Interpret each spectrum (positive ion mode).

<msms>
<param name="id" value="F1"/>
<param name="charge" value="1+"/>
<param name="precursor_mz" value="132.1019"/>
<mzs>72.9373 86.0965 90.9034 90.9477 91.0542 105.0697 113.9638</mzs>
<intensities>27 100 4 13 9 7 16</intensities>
<label>"" "C5H12N+ loss of CH2O2" "" "" "" "" ""</label>
</msms>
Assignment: Ion C6H14NO2+, likely [M+H]+ of C6H13NO2; structure open. Likely class: Carboxylic acids and derivatives. Elutes at 3.5 min.
Ranked candidates for C6H13NO2 [M+H]+: Isoleucine, CCC(C)C(N)C(=O)O: 0.49; Leucine, CC(C)CC(N)C(=O)O: 0.06; other: 0.45

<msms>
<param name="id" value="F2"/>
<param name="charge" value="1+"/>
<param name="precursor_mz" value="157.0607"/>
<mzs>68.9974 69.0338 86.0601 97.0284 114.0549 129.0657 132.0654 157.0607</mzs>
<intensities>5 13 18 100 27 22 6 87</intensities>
<label>"C3HO2+ loss of C3H8N2O" "C4H5O+ loss of C2H4N2O2" "C4H8NO+ loss of C2HNO2" "C5H5O2+ loss of CH4N2O" "C5H8NO2+ loss of HNCO" "C5H9N2O2+ loss of CO" "" "C6H9N2O3+ precursor"</label>
</msms>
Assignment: The ion is C6H9N2O3+. May be an in-source fragment. Elutes at 4.1 min.

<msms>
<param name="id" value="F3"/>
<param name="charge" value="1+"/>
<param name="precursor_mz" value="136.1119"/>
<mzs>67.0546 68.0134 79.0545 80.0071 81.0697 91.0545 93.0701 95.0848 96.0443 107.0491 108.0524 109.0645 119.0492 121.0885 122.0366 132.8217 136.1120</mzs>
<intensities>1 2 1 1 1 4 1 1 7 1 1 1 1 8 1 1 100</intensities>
<label>"C5H7+ loss of C4H7N" "" "C6H7+ loss of C3H7N" "" "C6H9+ loss of C3H5N" "C7H7+ loss of C2H7N" "C7H9+ loss of C2H5N" "C7H11+ loss of C2H3N" "" "" "" "" "" "C8H11N+•" "" "" "C9H14N+ precursor"</label>
</msms>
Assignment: The ion is C9H14N+. Elutes at 4.1 min.

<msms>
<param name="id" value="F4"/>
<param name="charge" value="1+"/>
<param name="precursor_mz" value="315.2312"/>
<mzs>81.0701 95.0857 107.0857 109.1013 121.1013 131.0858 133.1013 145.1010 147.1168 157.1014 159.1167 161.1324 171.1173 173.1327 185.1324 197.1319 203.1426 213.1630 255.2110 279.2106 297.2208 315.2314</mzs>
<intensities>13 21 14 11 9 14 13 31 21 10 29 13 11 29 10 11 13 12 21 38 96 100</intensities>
<label>"C6H9+" "C7H11+" "C8H11+" "C8H13+" "C9H13+ loss of C12H18O2" "C10H11+ loss of C11H20O2" "C10H13+ loss of C11H18O2" "C11H13+ loss of C10H18O2" "C11H15+ loss of C10H16O2" "C12H13+ loss of C9H18O2" "C12H15+ loss of C9H16O2" "C12H17+ loss of C9H14O2" "C13H15+ loss of C8H16O2" "C13H17+ loss of C8H14O2" "C14H17+ loss of C7H14O2" "C15H17+ loss of C6H14O2" "C14H19O+ loss of C7H12O" "C16H21+ loss of C5H10O2" "C19H27+ loss of C2H4O2" "C21H27+ loss of 2 H2O" "C21H29O+ loss of H2O" "C21H31O2+ precursor"</label>
</msms>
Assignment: The ion is C21H31O2+. Likely class: Steroids and steroid derivatives. Elutes at 4.0 min.

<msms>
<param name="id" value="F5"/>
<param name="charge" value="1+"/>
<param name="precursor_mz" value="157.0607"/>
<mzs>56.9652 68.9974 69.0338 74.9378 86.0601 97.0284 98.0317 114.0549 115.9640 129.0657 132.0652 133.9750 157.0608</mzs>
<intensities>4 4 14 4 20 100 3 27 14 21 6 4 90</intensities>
<label>"" "" "C4H5O+ loss of C2H4N2O2" "" "C4H8NO+ loss of C2HNO2" "C5H5O2+ loss of CH4N2O" "" "C5H8NO2+ loss of HNCO" "" "C5H9N2O2+ loss of CO" "" "" "C6H9N2O3+ precursor"</label>
</msms>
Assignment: The ion is C6H9N2O3+. Likely class: Diazines. May be an in-source fragment. Elutes at 4.5 min.

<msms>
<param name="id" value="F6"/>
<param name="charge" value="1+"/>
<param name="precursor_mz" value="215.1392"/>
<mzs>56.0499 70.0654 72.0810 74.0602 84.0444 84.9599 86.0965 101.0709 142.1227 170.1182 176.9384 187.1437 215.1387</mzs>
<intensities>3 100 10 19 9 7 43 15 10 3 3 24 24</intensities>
<label>"" "C4H8N+ loss of C6H11NO3" "C4H10N+ loss of C6H9NO3" "C3H8NO+ loss of C7H11NO2" "C4H6NO+ loss of C6H13NO2" "" "C5H12N+ loss of C5H7NO3" "C4H9N2O+ loss of C6H10O2" "C8H16NO+ loss of C2H3NO2" "" "" "C9H19N2O2+ loss of CO" "C10H19N2O3+ precursor"</label>
</msms>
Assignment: The ion is C10H19N2O3+. May be an in-source fragment. Elutes at 2.7 min.

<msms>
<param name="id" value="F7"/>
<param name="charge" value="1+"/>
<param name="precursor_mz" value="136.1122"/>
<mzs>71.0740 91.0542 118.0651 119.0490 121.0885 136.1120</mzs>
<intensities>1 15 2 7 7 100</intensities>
<label>"" "C7H7+ loss of C2H7N" "" "" "C8H11N+•" "C9H14N+ precursor"</label>
</msms>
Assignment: The ion is C9H14N+. Elutes at 3.1 min.

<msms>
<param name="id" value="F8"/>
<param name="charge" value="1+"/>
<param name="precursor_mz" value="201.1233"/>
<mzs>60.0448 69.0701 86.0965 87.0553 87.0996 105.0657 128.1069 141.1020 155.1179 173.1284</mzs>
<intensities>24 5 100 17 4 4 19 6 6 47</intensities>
<label>"C2H6NO+ loss of C7H11NO2" "C5H9+ loss of C4H8N2O3" "C5H12N+ loss of C4H5NO3" "C3H7N2O+ loss of C6H10O2" "" "" "C7H14NO+ loss of C2H3NO2" "C7H13N2O+ loss of C2H4O2" "C8H15N2O+ loss of CH2O2" "C8H17N2O2+ loss of CO"</label>
</msms>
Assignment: The ion is C9H17N2O3+. Elutes at 2.6 min.

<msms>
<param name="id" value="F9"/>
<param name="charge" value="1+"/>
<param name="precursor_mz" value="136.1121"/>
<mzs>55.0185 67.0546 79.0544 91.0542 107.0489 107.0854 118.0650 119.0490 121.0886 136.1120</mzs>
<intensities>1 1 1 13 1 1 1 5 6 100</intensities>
<label>"" "C5H7+ loss of C4H7N" "C6H7+ loss of C3H7N" "C7H7+ loss of C2H7N" "" "C8H11+ loss of CH3N" "" "" "C8H11N+•" "C9H14N+ precursor"</label>
</msms>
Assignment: The ion is C9H14N+. Elutes at 3.3 min.

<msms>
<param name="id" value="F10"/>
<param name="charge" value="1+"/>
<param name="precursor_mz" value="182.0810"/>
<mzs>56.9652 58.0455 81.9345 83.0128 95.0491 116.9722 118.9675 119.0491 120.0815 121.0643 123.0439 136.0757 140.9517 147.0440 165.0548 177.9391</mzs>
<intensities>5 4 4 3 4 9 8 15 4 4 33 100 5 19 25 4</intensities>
<label>"" "" "" "" "C6H7O+ loss of C3H5NO2" "" "" "C8H7O+ loss of CH5NO2" "" "C8H9O+ loss of CH3NO2" "C7H7O2+ loss of C2H5NO" "C8H10NO+ loss of CH2O2" "" "C9H7O2+ loss of H2O + NH3" "C9H9O3+ loss of NH3" ""</label>
</msms>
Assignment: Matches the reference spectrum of Tyrosine. Formula C9H11NO3, ion [M+H]+, structure NC(Cc1ccc(O)cc1)C(=O)O. Regioisomers cannot be ruled out by MS2. Elutes at 3.3 min.

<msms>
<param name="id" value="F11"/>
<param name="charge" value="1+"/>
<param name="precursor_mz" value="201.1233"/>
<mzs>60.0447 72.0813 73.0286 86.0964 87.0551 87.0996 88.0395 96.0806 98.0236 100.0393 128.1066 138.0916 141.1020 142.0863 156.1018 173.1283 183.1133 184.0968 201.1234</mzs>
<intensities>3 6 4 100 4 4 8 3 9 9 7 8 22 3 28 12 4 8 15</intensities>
<label>"" "C4H10N+ loss of C5H7NO3" "C3H5O2+ loss of C6H12N2O" "C5H12N+ loss of C4H5NO3" "" "" "C3H6NO2+ loss of C6H11NO" "" "C4H4NO2+ loss of C5H13NO" "C4H6NO2+ loss of C5H11NO" "C7H14NO+ loss of C2H3NO2" "C8H12NO+ loss of CH5NO2" "C7H13N2O+ loss of C2H4O2" "" "C8H14NO2+ loss of CH3NO" "C8H17N2O2+ loss of CO" "" "C9H14NO3+ loss of NH3" "C9H17N2O3+ precursor"</label>
</msms>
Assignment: The ion is C9H17N2O3+. Elutes at 2.8 min.

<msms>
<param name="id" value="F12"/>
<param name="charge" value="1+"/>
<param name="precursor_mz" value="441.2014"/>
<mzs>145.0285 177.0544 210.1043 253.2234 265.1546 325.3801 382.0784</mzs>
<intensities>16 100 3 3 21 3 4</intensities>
<label>"C9H5O2+" "C10H9O3+ feruloyl acylium" "" "" "C14H21N2O3+ from *NCCCCNC(=O)C=Cc1ccc(O)c(OC)c1" "" ""</label>
</msms>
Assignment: [M+H]+ of C24H28N2O6: Diferuloyl putrescine, COc1cc(C=CC(=O)NCCCCNC(=O)C=Cc2ccc(O)c(OC)c2)ccc1O. Elutes at 3.9 min.
Ranked candidates for C24H28N2O6 [M+H]+: Diferuloyl putrescine, COc1cc(C=CC(=O)NCCCCNC(=O)C=Cc2ccc(O)c(OC)c2)ccc1O: 0.93; other: 0.07

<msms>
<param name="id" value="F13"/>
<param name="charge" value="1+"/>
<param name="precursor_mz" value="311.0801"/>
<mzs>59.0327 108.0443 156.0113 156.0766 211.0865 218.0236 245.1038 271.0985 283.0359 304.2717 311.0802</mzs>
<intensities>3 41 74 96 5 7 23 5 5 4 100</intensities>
<label>"" "C6H6NO+" "C6H6NO2S+ from *S(=O)(=O)c1ccc(N)cc1" "C6H10N3O2+ from *Nc1cc(OC)nc(OC)n1" "" "C6H8N3O4S+ from *S(=O)(=O)Nc1cc(OC)nc(OC)n1" "C12H13N4O2+ loss of H2O2S" "" "" "" "C12H15N4O4S+ precursor"</label>
</msms>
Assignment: Level 2: Sulfadimethoxine | C12H14N4O4S | [M+H]+ | COc1cc(NS(=O)(=O)c2ccc(N)cc2)nc(OC)n1 Regioisomers cannot be ruled out by MS2. Elutes at 3.8 min.

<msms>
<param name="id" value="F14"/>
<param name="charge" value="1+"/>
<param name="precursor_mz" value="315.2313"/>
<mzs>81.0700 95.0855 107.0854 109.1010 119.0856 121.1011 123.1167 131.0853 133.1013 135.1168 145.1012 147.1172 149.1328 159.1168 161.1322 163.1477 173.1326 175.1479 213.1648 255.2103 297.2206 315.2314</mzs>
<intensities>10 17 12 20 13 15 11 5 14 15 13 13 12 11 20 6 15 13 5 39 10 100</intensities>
<label>"C6H9+" "C7H11+" "C8H11+" "C8H13+" "C9H11+ loss of C12H20O2" "C9H13+ loss of C12H18O2" "C9H15+ loss of C12H16O2" "C10H11+ loss of C11H20O2" "C10H13+ loss of C11H18O2" "C10H15+ loss of C11H16O2" "C11H13+ loss of C10H18O2" "C11H15+ loss of C10H16O2" "C11H17+ loss of C10H14O2" "C12H15+ loss of C9H16O2" "C12H17+ loss of C9H14O2" "C12H19+ loss of C9H12O2" "C13H17+ loss of C8H14O2" "C13H19+ loss of C8H12O2" "" "C19H27+ loss of C2H4O2" "C21H29O+ loss of H2O" "C21H31O2+ precursor"</label>
</msms>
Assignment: The ion is C21H31O2+. Elutes at 4.3 min.

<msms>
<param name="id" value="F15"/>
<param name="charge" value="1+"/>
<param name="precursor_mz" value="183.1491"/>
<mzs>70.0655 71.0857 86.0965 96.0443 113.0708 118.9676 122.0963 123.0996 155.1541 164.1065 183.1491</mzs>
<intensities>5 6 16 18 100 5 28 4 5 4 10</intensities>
<label>"C4H8N+ loss of C6H11NO" "C5H11+ loss of C5H8N2O" "C5H12N+ loss of C5H7NO" "C5H6NO+ loss of C5H13N" "C5H9N2O+ loss of C5H10" "" "C8H12N+ loss of C2H7NO" "" "C9H19N2+ loss of CO" "" "C10H19N2O+ precursor"</label>
</msms>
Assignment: The ion is C10H19N2O+. Elutes at 4.1 min.

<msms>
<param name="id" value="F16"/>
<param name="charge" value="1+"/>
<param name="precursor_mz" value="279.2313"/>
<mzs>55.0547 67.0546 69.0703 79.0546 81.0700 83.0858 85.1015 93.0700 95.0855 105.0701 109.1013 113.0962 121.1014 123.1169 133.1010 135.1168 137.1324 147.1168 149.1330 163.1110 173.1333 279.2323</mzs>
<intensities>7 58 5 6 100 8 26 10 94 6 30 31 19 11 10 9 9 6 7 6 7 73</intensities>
<label>"C4H7+" "C5H7+" "C5H9+" "C6H7+" "C6H9+ loss of C12H22O2" "C6H11+ loss of C12H20O2" "C6H13+ loss of C12H18O2" "C7H9+ loss of C11H22O2" "C7H11+ loss of C11H20O2" "C8H9+ loss of C10H22O2" "C8H13+ loss of C10H18O2" "C7H13O+ loss of C11H18O" "C9H13+ loss of C9H18O2" "C9H15+ loss of C9H16O2" "C10H13+ loss of C8H18O2" "C10H15+ loss of C8H16O2" "C10H17+ loss of C8H14O2" "C11H15+ loss of C7H16O2" "C11H17+ loss of C7H14O2" "C11H15O+ loss of C7H16O" "" "C18H31O2+ precursor"</label>
</msms>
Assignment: The ion is C18H31O2+. Elutes at 4.6 min.

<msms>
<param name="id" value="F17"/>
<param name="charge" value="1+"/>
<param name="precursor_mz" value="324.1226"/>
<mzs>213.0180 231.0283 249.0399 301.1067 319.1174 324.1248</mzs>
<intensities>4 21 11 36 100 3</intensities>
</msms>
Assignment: No annotation. Elutes at 4.0 min.

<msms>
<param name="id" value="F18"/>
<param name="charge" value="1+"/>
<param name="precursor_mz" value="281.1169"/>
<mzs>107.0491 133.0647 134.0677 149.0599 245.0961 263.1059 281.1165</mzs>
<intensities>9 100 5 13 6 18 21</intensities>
<label>"C7H7O+ loss of C11H10O2" "C9H9O+ loss of C9H8O2" "" "C9H9O2+ loss of C9H8O" "C18H13O+ loss of 2 H2O" "C18H15O2+ loss of H2O" "C18H17O3+ precursor"</label>
</msms>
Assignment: The ion is C18H17O3+. Elutes at 3.6 min.

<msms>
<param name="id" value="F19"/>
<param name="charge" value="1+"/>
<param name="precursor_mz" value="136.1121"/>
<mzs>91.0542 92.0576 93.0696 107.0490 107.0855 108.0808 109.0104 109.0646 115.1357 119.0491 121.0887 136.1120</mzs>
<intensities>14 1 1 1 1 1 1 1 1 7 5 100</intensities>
<label>"C7H7+ loss of C2H7N" "" "C7H9+ loss of C2H5N" "" "C8H11+ loss of CH3N" "C7H10N+ loss of C2H4" "" "" "" "" "C8H11N+•" "C9H14N+ precursor"</label>
</msms>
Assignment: The ion is C9H14N+. Elutes at 2.9 min.

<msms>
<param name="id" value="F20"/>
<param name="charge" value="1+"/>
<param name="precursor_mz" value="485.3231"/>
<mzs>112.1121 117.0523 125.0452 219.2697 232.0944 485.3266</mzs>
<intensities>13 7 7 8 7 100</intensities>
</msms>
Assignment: Unassigned. Elutes at 3.9 min.

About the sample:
Organism: Rattus
Mass spectrometer: Q Exactive
Study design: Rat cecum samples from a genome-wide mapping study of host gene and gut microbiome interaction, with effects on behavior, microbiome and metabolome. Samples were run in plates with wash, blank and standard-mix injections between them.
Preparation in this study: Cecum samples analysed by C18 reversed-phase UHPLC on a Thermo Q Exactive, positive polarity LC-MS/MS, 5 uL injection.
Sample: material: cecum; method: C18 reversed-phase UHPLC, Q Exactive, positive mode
Dataset: SEED - Rat Cecum
MassIVE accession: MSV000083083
